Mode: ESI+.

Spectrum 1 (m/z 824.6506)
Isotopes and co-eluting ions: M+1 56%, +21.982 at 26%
strong (>30%): 184.0732 [C5H15NO4P+]
medium (5-30%): 86.0963 [C5H12N+]
weak (<5%): 104.1064 124.9995
Annotation: [M+H]+ of PC O-40:4, C48H90NO7P (rule-based lipid annotation). Retention time: 813 s.

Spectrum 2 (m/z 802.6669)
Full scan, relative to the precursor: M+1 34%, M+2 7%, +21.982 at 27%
strong (>30%): 184.0731 [C5H15NO4P+]
medium (5-30%): 86.0963 [C5H12N+]
weak (<5%): 124.9997
Annotation: Level 3: PC O-38:1 | C46H92NO7P | [M+H]+. Retention time: 851 s.

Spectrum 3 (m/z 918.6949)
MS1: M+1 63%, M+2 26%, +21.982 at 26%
strong (>30%): 184.0730 [C5H15NO4P+]
medium (5-30%): 86.0963 [C5H12N+] 124.9999 [C2H6O4P+] 836.6796
weak (<5%): 63.9672 85.9799 95.0855 [C7H11+] 99.1181 480.5529 628.8018
Annotation: Lipid: PC 46:6 (C54H96NO8P, [M+H]+). Only the total of carbons and double bonds is known. Retention time: 845 s.

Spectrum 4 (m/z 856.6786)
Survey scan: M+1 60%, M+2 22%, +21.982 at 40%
strong (>30%): 184.0731 [C5H15NO4P+]
medium (5-30%): 86.0964 [C5H12N+] 124.9995 [C2H6O4P+]
weak (<5%): 64.0879 104.8856 106.9545 173.8761 194.0328 207.0912 219.8905 259.8510 355.2892 449.2187 494.7079 508.8077
Annotation: Composition C49H95NO8P+; not identified further. Class: Glycerophospholipids. Retention time: 847 s.

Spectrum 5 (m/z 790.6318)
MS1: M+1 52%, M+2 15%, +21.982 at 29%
strong (>30%): 184.0731 [C5H15NO4P+]
medium (5-30%): 86.0963 [C5H12N+]
weak (<5%): 124.9994 185.0764 605.5484
Annotation: Lipid: PC 36:0 (C44H88NO8P, [M+H]+). Retention time: 809 s.

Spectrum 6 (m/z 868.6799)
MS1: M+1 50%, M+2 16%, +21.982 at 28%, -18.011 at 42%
strong (>30%): 184.0731 [C5H15NO4P+]
medium (5-30%): 86.0962 [C5H12N+]
weak (<5%): 124.9997
Annotation: PC 42:3, C50H94NO8P, [M+H]+; phosphatidylcholine by its class-specific fragments. Only the total of carbons and double bonds is known. Retention time: 837 s.

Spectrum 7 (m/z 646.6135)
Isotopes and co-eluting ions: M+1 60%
strong (>30%): 262.2523 [C18H32N+]
medium (5-30%): 250.2530 [C17H32N+] 280.2635 [C18H34NO+]
weak (<5%): 69.0698 71.0856 81.0700 82.0646 107.0854 125.9439 208.8744 245.8757 535.0175 628.6066
Annotation: Likely formula C42H79NO3 ([M+H]+, ion C42H80NO3+). Retention time: 839 s.

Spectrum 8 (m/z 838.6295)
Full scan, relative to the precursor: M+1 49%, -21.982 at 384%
strong (>30%): 86.0963 [C5H12N+] 146.9815 [C2H5NaO4P+] 655.5580
medium (5-30%): 69.0698 [C5H9+] 71.0854 [C5H11+] 81.0698 [C6H9+] 184.0726 633.5807 [C41H77O4+] 779.5554 [C43H81NaO8P+ (C3H9N lost)]
weak (<5%): 83.0853 [C6H11+] 85.1011 95.0852 [C7H11+] 97.1013 109.1010 111.1167 135.1157 467.2529 838.6384
Annotation: Lipid PC 38:1 (C46H90NO8P, [M+Na]+); chains and positions are not fixed. Another ion of the same compound would help confirm this. Retention time: 817 s.

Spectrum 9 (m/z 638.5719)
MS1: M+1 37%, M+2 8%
strong (>30%): 339.2886 [C21H39O3+]
medium (5-30%): 55.0545 [C4H7+] 57.0700 [C4H9+] 67.0541 [C5H7+] 69.0698 [C5H9+] 71.0853 [C5H11+] 81.0698 [C6H9+] 83.0855 [C6H11+] 95.0854 [C7H11+] 97.1011 [C7H13+] 109.1012 [C8H13+] 111.1164 [C8H15+] 121.1011 [C9H13+] 135.1166 [C10H15+] 265.2519 [C18H33O+] 313.2737 [C19H37O3+] 603.5321 [C39H71O4+ (H2O + NH3 lost)]
weak (<5%): 57.0337 [C3H5O+]
Annotation: Lipid: DG 18:1_18:1 (C39H72O5, [M+NH4]+). Chain lengths come from the fragments; sn-positions and double-bond positions are open. Retention time: 834 s.

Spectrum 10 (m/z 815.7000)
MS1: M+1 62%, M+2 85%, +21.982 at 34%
strong (>30%): 184.0731 [C5H15NO4P+]
medium (5-30%): 86.0963 [C5H12N+]
weak (<5%): 124.9996
Annotation: Lipid SM 42:1;O2 (C47H95N2O6P, [M+H]+); chains and positions are not fixed. Retention time: 850 s.

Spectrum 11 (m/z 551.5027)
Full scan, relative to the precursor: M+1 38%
strong (>30%): 57.0700 [C4H9+] 71.0854 [C5H11+] 81.0698 [C6H9+] 83.0853 [C6H11+] 85.1010 [C6H13+] 95.0854 [C7H11+] 109.1010 [C8H13+] 551.5024 [precursor]
medium (5-30%): 55.0543 [C4H7+] 67.0542 [C5H7+] 69.0698 [C5H9+] 97.1010 [C7H13+] 111.1168 [C8H15+] 123.1167 [C9H15+] 137.1322 [C10H17+] 239.2368 [C16H31O+]
weak (<5%): 483.8949 486.8276
Annotation: Composition C35H67O4+; not identified further. Class: Glycerolipids. Retention time: 812 s.

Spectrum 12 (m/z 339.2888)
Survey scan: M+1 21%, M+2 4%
strong (>30%): 69.0699 [C5H9+] 81.0697 [C6H9+] 83.0854 [C6H11+] 95.0854 [C7H11+] 97.1012 [C7H13+] 339.2886 [precursor]
medium (5-30%): 55.0544 [C4H7+] 57.0337 [C3H5O+] 57.0700 [C4H9+] 67.0541 [C5H7+] 71.0855 [C5H11+] 93.0696 [C7H9+] 107.0854 [C8H11+] 109.1010 [C8H13+] 111.1168 [C8H15+] 121.1013 [C9H13+] 135.1165 [C10H15+] 149.1320 [C11H17+ (C10H22O3 lost)]
Annotation: Composition C21H39O3+; not identified further. May be an in-source fragment. Retention time: 818 s.

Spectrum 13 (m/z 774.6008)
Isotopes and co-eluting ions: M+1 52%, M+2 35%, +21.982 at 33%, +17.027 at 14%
strong (>30%): 184.0732 [C5H15NO4P+] 633.5801 [C41H77O4+ (C2H8NO4P lost)]
medium (5-30%): 55.0543 [C4H7+] 57.0700 [C4H9+] 67.0542 [C5H7+] 69.0698 [C5H9+] 71.0854 [C5H11+] 81.0697 [C6H9+] 83.0854 [C6H11+] 85.1009 [C6H13+] 95.0855 [C7H11+] 97.1010 [C7H13+] 109.1012 [C8H13+] 111.1170 [C8H15+] 121.1010 [C9H13+] 123.1167 [C9H15+] 135.1165 [C10H15+]
weak (<5%): 265.2520 [C18H33O+]
Annotation: Composition C43H85NO8P+; not identified further. Class: Glycerophospholipids. Retention time: 812 s.

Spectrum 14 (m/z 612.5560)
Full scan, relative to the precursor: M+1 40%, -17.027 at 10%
strong (>30%): 313.2730 [C19H37O3+] 339.2886 [C21H39O3+] 577.5180 [C37H69O4+ (H2O + NH3 lost)]
medium (5-30%): 57.0701 [C4H9+] 67.0542 [C5H7+] 69.0698 [C5H9+] 71.0855 [C5H11+] 81.0698 [C6H9+] 83.0854 [C6H11+] 85.1010 [C6H13+] 95.0853 [C7H11+] 97.1011 [C7H13+] 109.1011 [C8H13+] 121.1008 [C9H13+] 123.1167 [C9H15+] 135.1167 [C10H15+] 311.2576 [C19H35O3+] 341.3043 [C21H41O3+]
Annotation: Head-group and chain ions give diacylglycerol: DG 16:0_18:1, C37H70O5, [M+NH4]+. Double-bond positions are not determined. Retention time: 823 s.

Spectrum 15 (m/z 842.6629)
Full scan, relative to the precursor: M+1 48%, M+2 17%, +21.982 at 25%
strong (>30%): 184.0731 [C5H15NO4P+]
medium (5-30%): 86.0963 [C5H12N+]
weak (<5%): 124.9996
Annotation: Likely formula C48H92NO8P ([M+H]+, ion C48H93NO8P+). Class: Glycerophospholipids. Retention time: 824 s.

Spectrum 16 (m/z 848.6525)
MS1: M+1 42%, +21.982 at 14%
strong (>30%): 184.0732 [C5H15NO4P+]
medium (5-30%): 86.0961 [C5H12N+]
weak (<5%): 104.1064 124.9995 133.9959 346.4098 355.2910 409.3651
Annotation: Level 3: PC O-42:6 | C50H90NO7P | [M+H]+. Retention time: 807 s.

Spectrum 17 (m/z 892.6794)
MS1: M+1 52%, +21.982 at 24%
strong (>30%): 184.0731 [C5H15NO4P+]
medium (5-30%): 86.0962 [C5H12N+]
weak (<5%): 91.9918 125.0000 [C2H6O4P+] 146.9815 696.1493
Annotation: Lipid PC 44:5 (C52H94NO8P, [M+H]+); chains and positions are not fixed. Retention time: 834 s.

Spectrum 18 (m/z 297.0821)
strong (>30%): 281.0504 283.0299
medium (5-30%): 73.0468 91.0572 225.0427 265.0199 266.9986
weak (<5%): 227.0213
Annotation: Unknown. Retention time: 808 s.

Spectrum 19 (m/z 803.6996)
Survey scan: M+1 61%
strong (>30%): 184.0732 [C5H15NO4P+]
medium (5-30%): 86.0963 [C5H12N+]
weak (<5%): 104.1069 124.9995 185.0773 485.6641 696.4890
Annotation: Lipid: SM 41:0;O2 (C46H95N2O6P, [M+H]+). Retention time: 844 s.

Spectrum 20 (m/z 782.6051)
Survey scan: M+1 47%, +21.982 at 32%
strong (>30%): 95.0854 [C7H11+] 391.3199 [C25H43O3+]
medium (5-30%): 67.0543 [C5H7+] 69.0698 [C5H9+] 79.0540 [C6H7+] 81.0698 [C6H9+] 83.0854 [C6H11+] 93.0696 [C7H9+] 97.1010 [C7H13+] 107.0853 [C8H11+] 109.1012 [C8H13+] 121.1011 [C9H13+] 135.1164 [C10H15+] 146.9814 266.2743 294.3158 [C20H40N+] 363.2882 [C23H39O3+] 392.2911 [C20H43NO4P+]
Annotation: Composition C45H85NO7P+; not identified further. Class: Glycerophospholipids. Retention time: 824 s.

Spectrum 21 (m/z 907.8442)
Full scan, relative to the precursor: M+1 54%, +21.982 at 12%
strong (>30%): 95.0854 [C7H11+] 606.5411 608.5612 [C38H74NO4+]
medium (5-30%): 67.0541 [C5H7+] 69.0700 [C5H9+] 71.0855 [C5H11+] 81.0695 [C6H9+] 83.0856 [C6H11+] 97.1009 [C7H13+] 109.1011 [C8H13+] 111.1166 [C8H15+] 121.1012 [C9H13+] 311.8745
Annotation: Level 4: C56H107NO6 | [M+NH4]+. Retention time: 836 s.

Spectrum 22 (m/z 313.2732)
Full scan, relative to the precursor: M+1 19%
strong (>30%): 57.0700 [C4H9+] 71.0855 [C5H11+] 85.1010 [C6H13+] 95.0854 [C7H11+] 313.2727 [precursor]
medium (5-30%): 55.0544 [C4H7+] 57.0337 [C3H5O+] 67.0543 [C5H7+] 69.0698 [C5H9+] 81.0698 [C6H9+] 83.0854 [C6H11+] 89.0596 97.1010 [C7H13+] 109.1010 [C8H13+] 123.1167 [C9H15+ (C10H22O3 lost)] 257.2469 [C16H33O2+ (C3H4O lost)] 299.0616
weak (<5%): 239.2369 [C16H31O+ (C3H6O2 lost)]
Annotation: Composition C19H37O3+; not identified further. Retention time: 820 s.

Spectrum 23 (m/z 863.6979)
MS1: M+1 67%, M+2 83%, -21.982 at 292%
strong (>30%): 86.0964 [C5H12N+] 146.9816 [C2H5NaO4P+] 680.6300 [C44H83NNaO2+ (C5H14NO4P lost)]
medium (5-30%): 804.6262
weak (<5%): 71.0726 81.0697 [C6H9+] 95.0854 [C7H11+] 109.1013 [C8H13+] 109.9076 225.1141 260.1863 355.6706
Annotation: Likely formula C49H97N2O6P ([M+Na]+, ion C49H97N2NaO6P+). Class: Sphingolipids. Retention time: 856 s.

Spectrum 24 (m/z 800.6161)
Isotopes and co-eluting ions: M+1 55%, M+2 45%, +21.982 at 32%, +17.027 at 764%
strong (>30%): 184.0732 [C5H15NO4P+] 659.5964 [C43H79O4+ (C2H8NO4P lost)]
medium (5-30%): 67.0542 [C5H7+] 69.0698 [C5H9+] 81.0698 [C6H9+] 83.0854 [C6H11+] 86.0963 [C5H12N+] 95.0855 [C7H11+] 97.1011 [C7H13+] 109.1012 [C8H13+] 266.2752
weak (<5%): 57.0699 71.0856 91.9982 111.1170 121.1014 124.9993 321.3148
Annotation: Composition C45H87NO8P+; not identified further. Class: Glycerophospholipids. Retention time: 817 s.

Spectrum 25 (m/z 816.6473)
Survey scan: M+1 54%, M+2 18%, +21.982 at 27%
strong (>30%): 184.0732 [C5H15NO4P+]
medium (5-30%): 86.0963 [C5H12N+]
weak (<5%): 124.9996 185.0770
Annotation: [M+H]+ of PC 38:1, C46H90NO8P (rule-based lipid annotation). Retention time: 815 s.

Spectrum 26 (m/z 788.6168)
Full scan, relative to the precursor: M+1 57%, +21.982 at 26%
strong (>30%): 184.0731 [C5H15NO4P+]
medium (5-30%): 86.0962 [C5H12N+]
weak (<5%): 211.0074 266.8309 293.8042 307.3444 421.2574 528.7365 538.6495 623.0123 642.2001 647.5964
Annotation: Fragments are those of a phosphatidylcholine. Mass fits PC 36:1, C44H86NO8P, as [M+H]+. Retention time: 835 s.

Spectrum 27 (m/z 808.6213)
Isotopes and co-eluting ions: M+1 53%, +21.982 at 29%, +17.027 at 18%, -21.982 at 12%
strong (>30%): 57.0699 [C4H9+] 67.0543 [C5H7+] 79.0540 [C6H7+] 81.0697 [C6H9+] 93.0695 [C7H9+] 95.0854 [C7H11+] 105.0697 [C8H9+] 121.1007 [C9H13+] 135.1168 [C10H15+] 184.0733 [C5H15NO4P+] 350.3762 [C24H48N+] 361.2726 [C23H37O3+] 448.3522 [C28H48O4+•] 696.4057
medium (5-30%): 69.0697 [C5H9+] 85.1007 [C6H13+] 123.1161 [C9H15+] 133.1010 [C10H13+]
Annotation: Composition C47H87NO7P+; not identified further. Class: Glycerophospholipids. Retention time: 855 s.

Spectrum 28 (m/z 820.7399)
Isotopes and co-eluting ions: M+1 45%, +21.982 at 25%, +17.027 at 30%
strong (>30%): 57.0698 [C4H9+] 69.0697 [C5H9+] 83.0857 [C6H11+] 95.0854 [C7H11+] 97.1011 [C7H13+] 121.1010 [C9H13+] 184.0731 [C9H12O4+•] 549.4902 654.5804
medium (5-30%): 73.0602 81.0696 [C6H9+] 85.1007 [C6H13+] 109.1007 [C8H13+] 135.1167 [C10H15+] 311.2599 [C22H33N+•] 313.2729 [C19H37O3+] 547.4749 624.3182
Annotation: The ion is best explained as C51H98NO6+. Retention time: 839 s.

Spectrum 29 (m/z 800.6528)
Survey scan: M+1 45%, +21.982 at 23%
strong (>30%): 184.0730 [C5H15NO4P+]
medium (5-30%): 86.0963 [C5H12N+] 124.9998 [C2H6O4P+]
weak (<5%): 60.0808 413.3845 562.9889
Annotation: ether phosphatidylcholine; PC O-38:2; C46H90NO7P; [M+H]+. Sum composition; the individual chains are not resolved. Retention time: 844 s.

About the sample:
Organism: Homo sapiens
MS platform: Thermo Q Exactive Orbitrap
Run details: strain: A549; treatment: 13C3 serine tracer; material: lung cancer cells; time: 24 hours; genotype: wild type; method: reversed phase C18, positive mode
Title: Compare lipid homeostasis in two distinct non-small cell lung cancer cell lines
